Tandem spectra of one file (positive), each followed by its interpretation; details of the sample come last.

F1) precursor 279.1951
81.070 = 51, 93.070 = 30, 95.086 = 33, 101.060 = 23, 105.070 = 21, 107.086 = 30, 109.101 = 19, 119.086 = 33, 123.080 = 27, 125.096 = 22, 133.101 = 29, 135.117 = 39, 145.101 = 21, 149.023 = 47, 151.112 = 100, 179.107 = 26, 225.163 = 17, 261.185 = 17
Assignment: Composition C17H27O3+; not identified further. Confidence 0.99. tR 381 s.
Annotated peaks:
m/z 261.185 C17H25O2+ (H2O lost)
m/z 179.107 C11H15O2+
m/z 151.112 C10H15O+
m/z 145.101 C11H13+
m/z 135.117 C10H15+
m/z 119.086 C9H11+
m/z 109.101 C8H13+
m/z 107.086 C8H11+
m/z 105.070 C8H9+
m/z 101.060 C5H9O2+
m/z 95.086 C7H11+
m/z 93.070 C7H9+
m/z 81.070 C6H9+

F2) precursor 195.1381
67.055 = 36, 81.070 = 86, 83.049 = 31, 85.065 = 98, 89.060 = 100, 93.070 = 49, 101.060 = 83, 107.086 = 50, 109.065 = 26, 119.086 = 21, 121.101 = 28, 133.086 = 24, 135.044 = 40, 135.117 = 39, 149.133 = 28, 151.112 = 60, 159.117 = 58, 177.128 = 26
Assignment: Composition C12H19O2+; not identified further. Confidence 1.00. tR 383 s.
Annotated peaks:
m/z 177.128 C12H17O+ (H2O lost)
m/z 159.117 C12H15+ (2 H2O lost)
m/z 151.112 C10H15O+ (C2H4O lost)
m/z 149.133 C11H17+ (CH2O2 lost)
m/z 135.117 C10H15+ (C2H4O2 lost)
m/z 119.086 C9H11+ (C3H8O2 lost)
m/z 109.065 C7H9O+ (C5H10O lost)
m/z 107.086 C8H11+ (C4H8O2 lost)
m/z 101.060 C5H9O2+ (C7H10 lost)
m/z 93.070 C7H9+
m/z 85.065 C5H9O+
m/z 83.049 C5H7O+
m/z 81.070 C6H9+
m/z 67.055 C5H7+

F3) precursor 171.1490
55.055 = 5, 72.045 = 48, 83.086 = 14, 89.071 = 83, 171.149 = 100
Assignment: Likely formula C9H18N2O ([M+H]+, ion C9H19N2O+). Confidence 0.91. tR 383 s.
Structure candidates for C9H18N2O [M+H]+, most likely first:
0.28 3-Cyclohexyl-1,1-dimethylurea, CN(C)C(=O)NC1CCCCC1
0.72 not listed
Annotated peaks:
m/z 171.149 precursor
m/z 89.071 C3H9N2O+ (C6H10 lost)
m/z 83.086 C6H11+ (C3H8N2O lost)
m/z 72.045 C3H6NO+ (C6H13N lost)
m/z 55.055 C4H7+

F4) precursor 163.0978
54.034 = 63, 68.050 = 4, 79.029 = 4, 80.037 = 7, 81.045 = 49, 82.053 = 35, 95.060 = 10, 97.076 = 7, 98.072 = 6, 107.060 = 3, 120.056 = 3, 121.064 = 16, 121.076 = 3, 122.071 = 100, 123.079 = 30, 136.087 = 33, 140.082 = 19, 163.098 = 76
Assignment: Composition C8H11N4+; not identified further. Confidence 1.00. tR 385 s.
Annotated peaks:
m/z 163.098 precursor
m/z 136.087 C7H10N3+ (HCN lost)
m/z 122.071 C6H8N3+ (C2H3N lost)
m/z 121.064 C6H7N3+•
m/z 98.072 C4H8N3+ (C4H3N lost)
m/z 97.076 C5H9N2+ (C3H2N2 lost)
m/z 95.060 C5H7N2+ (C3H4N2 lost)
m/z 81.045 C4H5N2+ (C4H6N2 lost)
m/z 54.034 C3H4N+

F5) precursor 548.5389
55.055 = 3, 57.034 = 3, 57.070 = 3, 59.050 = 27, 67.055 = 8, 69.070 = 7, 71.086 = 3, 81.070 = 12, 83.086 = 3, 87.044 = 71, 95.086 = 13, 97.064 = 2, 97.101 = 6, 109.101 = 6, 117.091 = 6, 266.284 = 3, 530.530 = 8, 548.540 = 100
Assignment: Best ion formula, uncertain: C36H70NO2+. Another ion of the same compound would help confirm this. Confidence 0.65. tR 387 s.
Annotated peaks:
m/z 548.540 precursor
m/z 530.530 C36H68NO+ (H2O lost)
m/z 266.284 C18H36N+
m/z 117.091 C6H13O2+
m/z 109.101 C8H13+
m/z 97.101 C7H13+
m/z 95.086 C7H11+
m/z 87.044 C4H7O2+
m/z 83.086 C6H11+
m/z 81.070 C6H9+
m/z 71.086 C5H11+
m/z 69.070 C5H9+
m/z 67.055 C5H7+
m/z 59.050 C3H7O+
m/z 57.070 C4H9+
m/z 55.055 C4H7+

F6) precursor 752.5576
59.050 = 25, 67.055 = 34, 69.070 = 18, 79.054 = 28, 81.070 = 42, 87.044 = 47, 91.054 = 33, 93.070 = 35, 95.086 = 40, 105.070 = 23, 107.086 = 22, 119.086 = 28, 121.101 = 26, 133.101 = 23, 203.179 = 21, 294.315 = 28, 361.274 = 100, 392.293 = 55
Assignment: C43H78NO7P, [M+H]+: PE O-38:5 or an isomer (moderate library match). Only the total of carbons and double bonds is known. Class: ether phosphatidylethanolamine. tR 390 s.
Annotated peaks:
m/z 392.293 C20H43NO4P+
m/z 361.274 C23H37O3+
m/z 294.315 C20H40N+
m/z 203.179 C15H23+
m/z 119.086 C9H11+
m/z 107.086 C8H11+
m/z 105.070 C8H9+
m/z 95.086 C7H11+
m/z 93.070 C7H9+
m/z 91.054 C7H7+

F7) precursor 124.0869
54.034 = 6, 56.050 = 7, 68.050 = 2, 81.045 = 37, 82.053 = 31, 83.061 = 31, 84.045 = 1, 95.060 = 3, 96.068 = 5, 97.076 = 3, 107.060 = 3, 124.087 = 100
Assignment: Composition C6H10N3+; not identified further. Confidence 1.00. tR 390 s.
Annotated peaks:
m/z 124.087 precursor
m/z 107.060 C6H7N2+ (NH3 lost)
m/z 97.076 C5H9N2+ (HCN lost)
m/z 95.060 C5H7N2+ (CH3N lost)
m/z 83.061 C4H7N2+ (C2H3N lost)
m/z 81.045 C4H5N2+ (C2H5N lost)
m/z 68.050 C4H6N+ (C2H4N2 lost)
m/z 56.050 C3H6N+ (C3H4N2 lost)
m/z 54.034 C3H4N+ (C3H6N2 lost)

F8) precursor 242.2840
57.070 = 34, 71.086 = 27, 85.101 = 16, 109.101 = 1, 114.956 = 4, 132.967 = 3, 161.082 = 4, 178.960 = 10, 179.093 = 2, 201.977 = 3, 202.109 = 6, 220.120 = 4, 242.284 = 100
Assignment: Composition C16H36N+; not identified further. Class: Organonitrogen compounds. Possibly formed in the source. Confidence 1.00. tR 391 s.
Annotated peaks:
m/z 242.284 precursor
m/z 85.101 C6H13+
m/z 71.086 C5H11+
m/z 57.070 C4H9+

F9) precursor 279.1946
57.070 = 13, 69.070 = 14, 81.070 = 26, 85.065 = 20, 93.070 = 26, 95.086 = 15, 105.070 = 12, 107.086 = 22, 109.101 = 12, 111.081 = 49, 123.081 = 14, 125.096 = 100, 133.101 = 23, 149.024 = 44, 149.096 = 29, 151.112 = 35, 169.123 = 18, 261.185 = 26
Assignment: Composition C17H27O3+; not identified further. Confidence 1.00. tR 393 s.
Annotated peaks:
m/z 261.185 C17H25O2+ (H2O lost)
m/z 169.123 C10H17O2+
m/z 151.112 C10H15O+
m/z 149.096 C10H13O+
m/z 111.081 C7H11O+
m/z 109.101 C8H13+
m/z 107.086 C8H11+
m/z 105.070 C8H9+
m/z 95.086 C7H11+
m/z 93.070 C7H9+
m/z 85.065 C5H9O+
m/z 81.070 C6H9+
m/z 69.070 C5H9+
m/z 57.070 C4H9+

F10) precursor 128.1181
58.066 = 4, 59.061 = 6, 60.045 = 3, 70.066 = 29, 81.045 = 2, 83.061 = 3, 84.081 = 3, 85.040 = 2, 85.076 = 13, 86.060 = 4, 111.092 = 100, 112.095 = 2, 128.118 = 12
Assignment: Composition C6H14N3+; not identified further. Confidence 1.00. tR 394 s.
Structure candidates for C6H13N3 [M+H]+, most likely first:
0.10 2-(2-methyl-4,5-dihydroimidazol-1-yl)ethanamine, CC1=NCCN1CCN
0.90 not listed
Annotated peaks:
m/z 128.118 precursor
m/z 111.092 C6H11N2+ (NH3 lost)
m/z 85.076 C4H9N2+ (C2H5N lost)
m/z 70.066 C4H8N+ (C2H6N2 lost)
m/z 59.061 C2H7N2+ (C4H7N lost)
m/z 58.066 C3H8N+ (C3H6N2 lost)

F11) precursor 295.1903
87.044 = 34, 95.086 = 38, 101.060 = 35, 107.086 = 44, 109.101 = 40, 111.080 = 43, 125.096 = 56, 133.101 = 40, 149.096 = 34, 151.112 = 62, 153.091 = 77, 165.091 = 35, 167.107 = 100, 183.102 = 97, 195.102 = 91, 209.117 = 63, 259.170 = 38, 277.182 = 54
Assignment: Composition C17H27O4+; not identified further. Confidence 0.99. tR 396 s.
Annotated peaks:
m/z 259.170 C17H23O2+ (2 H2O lost)
m/z 209.117 C12H17O3+ (C5H10O lost)
m/z 195.102 C11H15O3+
m/z 183.102 C10H15O3+
m/z 167.107 C10H15O2+
m/z 165.091 C10H13O2+
m/z 153.091 C9H13O2+
m/z 151.112 C10H15O+
m/z 149.096 C10H13O+
m/z 111.080 C7H11O+
m/z 109.101 C8H13+
m/z 107.086 C8H11+
m/z 101.060 C5H9O2+
m/z 95.086 C7H11+
m/z 87.044 C4H7O2+

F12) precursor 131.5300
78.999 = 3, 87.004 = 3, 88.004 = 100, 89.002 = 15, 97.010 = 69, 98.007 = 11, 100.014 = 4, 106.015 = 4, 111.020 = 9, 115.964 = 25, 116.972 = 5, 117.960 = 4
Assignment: Unknown. tR 398 s.

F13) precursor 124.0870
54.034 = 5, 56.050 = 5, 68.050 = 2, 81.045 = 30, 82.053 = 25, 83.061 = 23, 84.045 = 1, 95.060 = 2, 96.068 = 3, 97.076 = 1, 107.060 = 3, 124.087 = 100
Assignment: Composition C6H10N3+; not identified further. Confidence 1.00. tR 401 s.
Annotated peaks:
m/z 124.087 precursor
m/z 107.060 C6H7N2+ (NH3 lost)
m/z 97.076 C5H9N2+ (HCN lost)
m/z 95.060 C5H7N2+ (CH3N lost)
m/z 83.061 C4H7N2+ (C2H3N lost)
m/z 81.045 C4H5N2+ (C2H5N lost)
m/z 68.050 C4H6N+ (C2H4N2 lost)
m/z 56.050 C3H6N+ (C3H4N2 lost)
m/z 54.034 C3H4N+ (C3H6N2 lost)

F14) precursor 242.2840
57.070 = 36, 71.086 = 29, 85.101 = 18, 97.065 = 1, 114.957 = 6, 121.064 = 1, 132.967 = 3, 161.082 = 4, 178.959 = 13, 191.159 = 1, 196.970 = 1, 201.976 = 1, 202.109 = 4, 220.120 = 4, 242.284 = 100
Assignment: Composition C16H36N+; not identified further. Class: Organonitrogen compounds. Confidence 1.00. tR 402 s.
Annotated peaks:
m/z 242.284 precursor
m/z 85.101 C6H13+
m/z 71.086 C5H11+
m/z 57.070 C4H9+

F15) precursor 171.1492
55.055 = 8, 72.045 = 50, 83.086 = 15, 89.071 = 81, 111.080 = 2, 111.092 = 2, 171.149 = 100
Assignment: Likely formula C9H18N2O ([M+H]+, ion C9H19N2O+). Confidence 0.91. tR 404 s.
Structure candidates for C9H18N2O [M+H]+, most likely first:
0.28 3-Cyclohexyl-1,1-dimethylurea, CN(C)C(=O)NC1CCCCC1
0.72 not listed
Annotated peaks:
m/z 171.149 precursor
m/z 89.071 C3H9N2O+ (C6H10 lost)
m/z 83.086 C6H11+ (C3H8N2O lost)
m/z 72.045 C3H6NO+ (C6H13N lost)
m/z 55.055 C4H7+

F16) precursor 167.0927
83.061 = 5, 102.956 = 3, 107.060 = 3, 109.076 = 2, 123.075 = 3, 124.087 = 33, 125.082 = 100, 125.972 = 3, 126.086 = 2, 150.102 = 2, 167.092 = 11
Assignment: Likely formula C7H10N4O ([M+H]+, ion C7H11N4O+). Class: Organonitrogen compounds. Confidence 0.94. tR 405 s.
Structure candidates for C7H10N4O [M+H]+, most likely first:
0.06 CC(=O)Nc1nc(C)nc(C)n1 (in silico)
0.05 CC(=O)Nc1nnc(C)c(C)n1 (in silico)
0.04 N-[6-(methylamino)pyrimidin-4-yl]acetamide, CNc1cc(NC(C)=O)ncn1
0.85 not listed
Annotated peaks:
m/z 167.092 precursor
m/z 125.082 C5H9N4+ (C2H2O lost)
m/z 124.087 C6H10N3+ (HNCO lost)
m/z 83.061 C4H7N2+ (C3H4N2O lost)

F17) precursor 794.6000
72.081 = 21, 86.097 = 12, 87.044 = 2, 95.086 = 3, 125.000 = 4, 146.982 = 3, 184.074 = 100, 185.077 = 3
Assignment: Likely formula C46H84NO7P ([M+H]+, ion C46H85NO7P+). Class: Glycerophospholipids. Confidence 0.95. tR 405 s.
Annotated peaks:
m/z 184.074 C5H15NO4P+
m/z 86.097 C5H12N+
m/z 72.081 C4H10N+

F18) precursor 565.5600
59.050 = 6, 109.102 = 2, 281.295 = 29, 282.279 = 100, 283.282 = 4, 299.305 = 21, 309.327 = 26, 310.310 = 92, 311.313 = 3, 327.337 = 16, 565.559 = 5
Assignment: Unknown. tR 406 s.

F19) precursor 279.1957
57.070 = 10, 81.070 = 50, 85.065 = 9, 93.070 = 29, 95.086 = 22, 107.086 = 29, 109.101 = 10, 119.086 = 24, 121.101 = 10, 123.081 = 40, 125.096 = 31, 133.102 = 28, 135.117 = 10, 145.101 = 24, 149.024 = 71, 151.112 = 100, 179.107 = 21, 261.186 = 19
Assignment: Composition C17H27O3+; not identified further. Confidence 1.00. tR 407 s.
Annotated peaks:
m/z 261.186 C17H25O2+ (H2O lost)
m/z 179.107 C11H15O2+
m/z 151.112 C10H15O+
m/z 145.101 C11H13+
m/z 135.117 C10H15+
m/z 119.086 C9H11+
m/z 109.101 C8H13+
m/z 107.086 C8H11+
m/z 95.086 C7H11+
m/z 93.070 C7H9+
m/z 85.065 C5H9O+
m/z 81.070 C6H9+
m/z 57.070 C4H9+

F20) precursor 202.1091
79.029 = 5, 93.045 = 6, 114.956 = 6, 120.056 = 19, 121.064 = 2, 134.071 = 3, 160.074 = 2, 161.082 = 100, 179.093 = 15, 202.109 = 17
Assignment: Composition C10H12N5+; not identified further. Confidence 1.00. tR 408 s.
Annotated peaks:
m/z 202.109 precursor
m/z 161.082 C8H9N4+ (C2H3N lost)
m/z 120.056 C6H6N3+ (C4H6N2 lost)
m/z 93.045 C5H5N2+
m/z 79.029 C4H3N2+

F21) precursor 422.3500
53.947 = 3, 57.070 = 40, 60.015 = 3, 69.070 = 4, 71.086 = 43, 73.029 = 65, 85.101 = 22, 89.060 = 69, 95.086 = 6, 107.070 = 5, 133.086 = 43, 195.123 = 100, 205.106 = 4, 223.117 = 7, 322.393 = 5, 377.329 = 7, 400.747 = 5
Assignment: Likely formula C22H44O6 ([M+NH4]+, ion C22H48NO6+). Class: Carboxylic acids and derivatives. Confidence 0.94. tR 409 s.
Structure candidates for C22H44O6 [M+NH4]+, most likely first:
0.20 CCCCCCCCCCCCCOCCOCCOCCOCCOC=O (in silico)
0.80 not listed
Annotated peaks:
m/z 223.117 C9H19O6+
m/z 195.123 C8H19O5+
m/z 107.070 C4H11O3+
m/z 95.086 C7H11+
m/z 85.101 C6H13+
m/z 73.029 C3H5O2+
m/z 71.086 C5H11+
m/z 57.070 C4H9+

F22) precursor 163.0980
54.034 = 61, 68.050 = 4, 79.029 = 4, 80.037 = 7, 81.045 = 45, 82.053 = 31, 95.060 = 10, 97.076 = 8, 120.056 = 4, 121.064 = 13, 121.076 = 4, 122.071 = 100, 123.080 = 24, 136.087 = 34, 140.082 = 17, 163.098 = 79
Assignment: Composition C8H11N4+; not identified further. Confidence 1.00. tR 410 s.
Annotated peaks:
m/z 163.098 precursor
m/z 136.087 C7H10N3+ (HCN lost)
m/z 122.071 C6H8N3+ (C2H3N lost)
m/z 121.076 C7H9N2+ (CH2N2 lost)
m/z 121.064 C6H7N3+•
m/z 120.056 C6H6N3+ (C2H5N lost)
m/z 97.076 C5H9N2+ (C3H2N2 lost)
m/z 95.060 C5H7N2+ (C3H4N2 lost)
m/z 81.045 C4H5N2+ (C4H6N2 lost)
m/z 79.029 C4H3N2+ (C4H8N2 lost)
m/z 68.050 C4H6N+ (C4H5N3 lost)
m/z 54.034 C3H4N+

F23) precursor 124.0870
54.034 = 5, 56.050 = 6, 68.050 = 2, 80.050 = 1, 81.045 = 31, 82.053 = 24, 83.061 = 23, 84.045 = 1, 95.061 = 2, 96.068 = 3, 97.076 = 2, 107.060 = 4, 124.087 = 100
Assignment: Composition C6H10N3+; not identified further. Confidence 1.00. tR 411 s.
Annotated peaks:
m/z 124.087 precursor
m/z 107.060 C6H7N2+ (NH3 lost)
m/z 97.076 C5H9N2+ (HCN lost)
m/z 95.061 C5H7N2+ (CH3N lost)
m/z 83.061 C4H7N2+ (C2H3N lost)
m/z 81.045 C4H5N2+ (C2H5N lost)
m/z 68.050 C4H6N+ (C2H4N2 lost)
m/z 56.050 C3H6N+ (C3H4N2 lost)
m/z 54.034 C3H4N+ (C3H6N2 lost)

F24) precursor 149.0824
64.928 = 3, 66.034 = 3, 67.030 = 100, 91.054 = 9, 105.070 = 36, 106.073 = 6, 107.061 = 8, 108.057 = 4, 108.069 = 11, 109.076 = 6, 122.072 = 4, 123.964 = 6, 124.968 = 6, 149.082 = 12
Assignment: Composition C7H9N4+; not identified further. Confidence 1.00. tR 412 s.
Structure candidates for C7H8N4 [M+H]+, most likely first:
0.44 (2,6-dimethylpyrimidin-4-yl)cyanamide, Cc1cc(NC#N)nc(C)n1
0.12 (4,6-Dimethylpyrimidin-2-yl)cyanamide, Cc1cc(C)nc(NC#N)n1
0.09 5,7-dimethyl-[1,2,4]triazolo[1,5-a]pyrimidine, Cc1cc(C)n2ncnc2n1
0.35 not listed
Annotated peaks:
m/z 149.082 precursor
m/z 109.076 C6H9N2+ (CN2 lost)
m/z 108.069 C6H8N2+•
m/z 107.061 C6H7N2+ (CH2N2 lost)
m/z 67.030 C3H3N2+ (C4H6N2 lost)

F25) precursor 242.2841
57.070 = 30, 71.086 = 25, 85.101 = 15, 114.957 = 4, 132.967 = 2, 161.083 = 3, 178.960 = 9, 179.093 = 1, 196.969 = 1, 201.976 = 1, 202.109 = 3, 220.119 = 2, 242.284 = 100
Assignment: Composition C16H36N+; not identified further. Class: Organonitrogen compounds. Possibly formed in the source. Confidence 1.00. tR 413 s.
Annotated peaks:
m/z 242.284 precursor
m/z 85.101 C6H13+
m/z 71.086 C5H11+
m/z 57.070 C4H9+

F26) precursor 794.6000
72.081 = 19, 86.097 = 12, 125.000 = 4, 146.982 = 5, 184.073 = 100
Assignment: Likely formula C46H84NO7P ([M+H]+, ion C46H85NO7P+). Class: Glycerophospholipids. Confidence 0.95. tR 416 s.
Annotated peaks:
m/z 184.073 C5H15NO4P+
m/z 125.000 C2H6O4P+
m/z 86.097 C5H12N+
m/z 72.081 C4H10N+

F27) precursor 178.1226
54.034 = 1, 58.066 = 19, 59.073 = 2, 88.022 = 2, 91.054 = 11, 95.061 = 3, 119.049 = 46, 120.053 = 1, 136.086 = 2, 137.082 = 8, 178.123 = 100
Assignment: Composition C11H16NO+; not identified further. Confidence 1.00. tR 420 s.
Structure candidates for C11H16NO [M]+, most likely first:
0.18 (3-formylphenyl)methyl-trimethylazanium, C[N+](C)(C)Cc1cccc(C=O)c1
0.18 (2-formylphenyl)methyl-trimethylazanium, C[N+](C)(C)Cc1ccccc1C=O
0.16 trimethyl(phenacyl)azanium, C[N+](C)(C)CC(=O)c1ccccc1
0.04 (4-formylphenyl)methyl-trimethylazanium, C[N+](C)(C)Cc1ccc(C=O)cc1
0.44 not listed
Annotated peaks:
m/z 178.123 precursor
m/z 119.049 C8H7O+ (C3H9N lost)
m/z 91.054 C7H7+ (C4H9NO lost)
m/z 58.066 C3H8N+

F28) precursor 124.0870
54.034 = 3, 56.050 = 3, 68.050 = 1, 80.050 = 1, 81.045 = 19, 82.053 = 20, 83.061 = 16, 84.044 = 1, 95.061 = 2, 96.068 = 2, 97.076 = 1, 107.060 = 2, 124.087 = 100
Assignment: Composition C6H10N3+; not identified further. Confidence 1.00. tR 421 s.
Annotated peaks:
m/z 124.087 precursor
m/z 107.060 C6H7N2+ (NH3 lost)
m/z 97.076 C5H9N2+ (HCN lost)
m/z 95.061 C5H7N2+ (CH3N lost)
m/z 83.061 C4H7N2+ (C2H3N lost)
m/z 81.045 C4H5N2+ (C2H5N lost)
m/z 68.050 C4H6N+ (C2H4N2 lost)
m/z 56.050 C3H6N+ (C3H4N2 lost)
m/z 54.034 C3H4N+ (C3H6N2 lost)

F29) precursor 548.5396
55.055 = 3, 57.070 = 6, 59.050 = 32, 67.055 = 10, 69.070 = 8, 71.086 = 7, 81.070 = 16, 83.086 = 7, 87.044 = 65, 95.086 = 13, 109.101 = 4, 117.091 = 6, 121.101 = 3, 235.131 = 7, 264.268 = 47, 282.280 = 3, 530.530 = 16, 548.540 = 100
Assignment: Head-group and chain ions give ceramide: Cer 18:1;O2/18:0, C36H71NO3, [M+H-H2O]+. tR 422 s.
Annotated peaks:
m/z 548.540 precursor
m/z 530.530 C36H68NO+ (H2O lost)
m/z 282.280 C18H36NO+
m/z 264.268 C18H34N+
m/z 117.091 C6H13O2+
m/z 109.101 C8H13+
m/z 95.086 C7H11+
m/z 87.044 C4H7O2+
m/z 83.086 C6H11+
m/z 81.070 C6H9+
m/z 71.086 C5H11+
m/z 69.070 C5H9+
m/z 67.055 C5H7+
m/z 59.050 C3H7O+
m/z 57.070 C4H9+
m/z 55.055 C4H7+

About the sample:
Organism: Homo sapiens
MS platform: Q Exactive
Sample: method: C18 positive ESI, Q Exactive; clinical group: healthy; extract: ethanol-water (9:1); material: arm skin
Study: Amerindians UrbanizationGradient
MassIVE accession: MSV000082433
